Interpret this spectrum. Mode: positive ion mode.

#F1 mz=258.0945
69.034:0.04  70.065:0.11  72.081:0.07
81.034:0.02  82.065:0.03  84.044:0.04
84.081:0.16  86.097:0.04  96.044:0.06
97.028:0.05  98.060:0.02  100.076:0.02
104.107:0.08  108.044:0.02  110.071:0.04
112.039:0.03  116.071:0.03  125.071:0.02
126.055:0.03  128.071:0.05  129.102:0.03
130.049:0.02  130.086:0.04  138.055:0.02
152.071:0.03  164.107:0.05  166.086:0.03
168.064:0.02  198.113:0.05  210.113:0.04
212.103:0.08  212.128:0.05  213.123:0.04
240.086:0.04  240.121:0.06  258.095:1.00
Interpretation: Composition C9H17NNaO6+; not identified further. Another ion of the same compound would help confirm this. Observed at 0.4 min.
Assigned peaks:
- 258.095 precursor
- 166.086 C9H12NO2+ (H5NaO4 lost)
- 152.071 C8H10NO2+
- 138.055 C7H8NO2+
- 130.086 C6H12NO2+
- 130.049 C5H8NO3+
- 128.071 C6H10NO2+
- 126.055 C6H8NO2+
- 116.071 C5H10NO2+
- 112.039 C5H6NO2+
- 108.044 C6H6NO+
- 104.107 C5H14NO+
- 100.076 C5H10NO+
- 98.060 C5H8NO+
- 97.028 C5H5O2+
- 96.044 C5H6NO+
- 86.097 C5H12N+
- 84.081 C5H10N+
- 84.044 C4H6NO+
- 82.065 C5H8N+
- 81.034 C5H5O+
- 72.081 C4H10N+
- 70.065 C4H8N+
- 69.034 C4H5O+

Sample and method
Organism: Mus musculus
Acquired on: Q Exactive
Study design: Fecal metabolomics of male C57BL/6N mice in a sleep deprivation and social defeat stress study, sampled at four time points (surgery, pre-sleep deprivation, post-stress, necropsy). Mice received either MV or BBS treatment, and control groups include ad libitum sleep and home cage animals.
Treatment: MV
Extract: methanol-water (1:1)
Latitude and longitude as deposited: 42.06 N, 87.67 W
Material: stool
Method: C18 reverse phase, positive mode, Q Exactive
Strain: C57BL/6N
Time: pre sleep deprivation
Sleep: sleep deprivation
Project: ONR Primary - Stool
